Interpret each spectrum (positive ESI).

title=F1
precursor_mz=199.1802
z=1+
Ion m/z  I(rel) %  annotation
74.0968  100  C4H12N+
83.0855  4  C6H11+
86.0967  17  C5H12N+
100.0759  30  C5H10NO+ (C6H13N lost)
128.9506  8
146.9617  7
191.7800  5
199.1805  31  precursor
Annotation: Likely formula C11H22N2O ([M+H]+, ion C11H23N2O+). Class: Organic carbonic acids and derivatives. Estimated probability 0.93. Retention 76 s.
Chance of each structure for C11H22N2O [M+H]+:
- 3-cyclohexyl-1,1-diethylurea, CCN(CC)C(=O)NC1CCCCC1, p=20%
- none of these, p=80%

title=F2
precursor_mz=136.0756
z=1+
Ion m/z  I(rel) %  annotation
51.9718  3
54.9476  2
65.0389  3  C5H5+ (C3H5NO lost)
67.0546  6  C5H7+ (C3H3NO lost)
79.0544  13  C6H7+ (C2H3NO lost)
81.0699  14  C6H9+ (C2HNO lost)
91.0544  13  C7H7+ (CH3NO lost)
91.9114  2
93.0575  6  C6H7N+•
93.0699  14  C7H9+ (HNCO lost)
95.0494  3  C6H7O+ (C2H3N lost)
95.0858  4
97.8872  2
107.0856  14
108.0449  3  C6H6NO+ (C2H4 lost)
108.0807  14  C7H10N+ (CO lost)
109.0650  6  C7H9O+ (HCN lost)
118.0644  3  C8H8N+ (H2O lost)
119.0861  3
121.0892  4
122.0363  5
136.0757  100  precursor
Annotation: Ion formula C8H10NO+; adduct and structure open. Estimated probability 1.00. Retention 220 s.

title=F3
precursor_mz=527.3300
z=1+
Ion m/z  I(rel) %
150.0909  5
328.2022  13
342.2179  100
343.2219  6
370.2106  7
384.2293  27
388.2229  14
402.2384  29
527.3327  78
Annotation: Unknown. Retention 282 s.

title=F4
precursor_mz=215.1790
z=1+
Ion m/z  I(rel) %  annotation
55.0546  1  C4H7+
67.0546  2  C5H7+
69.0703  1  C5H9+
79.0543  1  C6H7+
81.0700  8  C6H9+
83.0857  2  C6H11+
91.0541  2  C7H7+
93.0699  6  C7H9+
95.0856  6  C7H11+
97.1012  1  C7H13+
105.0699  10  C8H9+
107.0855  9  C8H11+
109.1012  3  C8H13+
117.0697  2  C9H9+ (C7H14 lost)
119.0855  11  C9H11+ (C7H12 lost)
121.1012  8  C9H13+ (C7H10 lost)
123.1168  1  C9H15+ (C7H8 lost)
131.0854  5  C10H11+ (C6H12 lost)
133.1011  13  C10H13+ (C6H10 lost)
134.1044  1
135.1167  5  C10H15+ (C6H8 lost)
145.1011  10  C11H13+ (C5H10 lost)
147.1168  4  C11H15+ (C5H8 lost)
155.0855  1
159.1169  15  C12H15+ (C4H8 lost)
160.1209  1
169.1012  1
171.1173  1  C13H15+ (C3H8 lost)
173.1324  8  C13H17+ (C3H6 lost)
175.1479  1  C13H19+ (C3H4 lost)
187.1481  4  C14H19+ (C2H4 lost)
197.1324  3
215.1796  100  precursor
Annotation: Ion formula C16H23+; adduct and structure open. Possibly formed in the source. Estimated probability 1.00. Retention 307 s.

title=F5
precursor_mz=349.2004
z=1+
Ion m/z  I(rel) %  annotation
91.0542  19  C7H7+
159.1167  6  C12H15+
165.0546  23  C9H9O3+
171.1167  26  C13H15+
173.1326  5  C13H17+
208.2055  5
217.1221  5  C14H17O2+
239.1793  6  C18H23+
257.1897  100  C18H25O+ (C2H4O4 lost)
258.1934  14
285.1851  16  C19H25O2+ (CH2O2 + H2O lost)
303.1970  5  C19H27O3+ (CH2O2 lost)
315.1960  5
331.1908  29  C20H27O4+ (H2O lost)
349.2006  23  precursor
Annotation: Likely formula C20H28O5 ([M+H]+, ion C20H29O5+). Estimated probability 0.92. Retention 325 s.
Chance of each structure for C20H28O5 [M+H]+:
- Gibberellin A14, C=C1CC23CC1CCC2C1(C)CCC(O)C(C)(C(=O)O)C1C3C(=O)O, p=27%
- none of these, p=73%

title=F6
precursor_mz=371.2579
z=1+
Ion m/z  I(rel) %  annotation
81.0699  4  C6H9+
93.0698  4  C7H9+
95.0856  5  C7H11+
105.0699  8  C8H9+
107.0856  7  C8H11+
119.0854  6  C9H11+
121.1012  4  C9H13+
133.1014  9  C10H13+
145.1013  42  C11H13+
147.1169  97  C11H15+
148.1205  6
157.1015  4  C12H13+
159.1170  9  C12H15+
161.1325  11  C12H17+
165.1275  12  C11H17O+
185.1326  4  C14H17+
197.1322  8  C15H17+
199.1483  14  C15H19+
211.1480  8  C16H19+
213.1639  11  C16H21+
307.2416  16  C23H31+ (CH2O2 + H2O lost)
325.2526  100  C23H33O+ (CH2O2 lost)
326.2558  13
335.2365  13  C24H31O+ (2 H2O lost)
353.2478  20  C24H33O2+ (H2O lost)
371.2584  46  precursor
Annotation: Ion formula C24H35O3+; adduct and structure open. Class: Steroids and steroid derivatives. Estimated probability 1.00. Retention 330 s.

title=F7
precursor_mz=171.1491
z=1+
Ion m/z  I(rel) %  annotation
72.0447  59  C3H6NO+ (C6H13N lost)
72.9376  8
83.0859  11  C6H11+ (C3H8N2O lost)
88.9527  26
89.0710  100  C3H9N2O+ (C6H10 lost)
100.1124  5  C6H14N+ (C3H5NO lost)
130.9670  14
148.9777  33
171.1494  100  precursor
Annotation: Ion formula C9H19N2O+; adduct and structure open. Estimated probability 0.96. Retention 354 s.
Chance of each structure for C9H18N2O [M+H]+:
- 3-Cyclohexyl-1,1-dimethylurea, CN(C)C(=O)NC1CCCCC1, p=37%
- none of these, p=63%

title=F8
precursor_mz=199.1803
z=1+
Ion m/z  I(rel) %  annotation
74.0967  100  C4H12N+
90.9767  17
91.0543  39  C7H7+
100.0757  27  C5H10NO+ (C6H13N lost)
116.9618  14
117.9598  25
134.9724  20
135.9702  5
158.1538  13  C9H20NO+ (C2H3N lost)
199.1804  25  precursor
Annotation: Likely formula C11H22N2O ([M+H]+, ion C11H23N2O+). Class: Organic carbonic acids and derivatives. Estimated probability 0.92. Retention 369 s.
Chance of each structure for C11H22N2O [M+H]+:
- 3-cyclohexyl-1,1-diethylurea, CCN(CC)C(=O)NC1CCCCC1, p=38%
- none of these, p=62%

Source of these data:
Sample origin: Rattus norvegicus
Acquired on: Q Exactive
Preparation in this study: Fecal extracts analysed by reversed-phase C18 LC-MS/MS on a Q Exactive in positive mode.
Sample metadata: material: feces; setting: normal light-dark cycle; treatment: control diet
Data set: ONR Primary - Rat - fecal
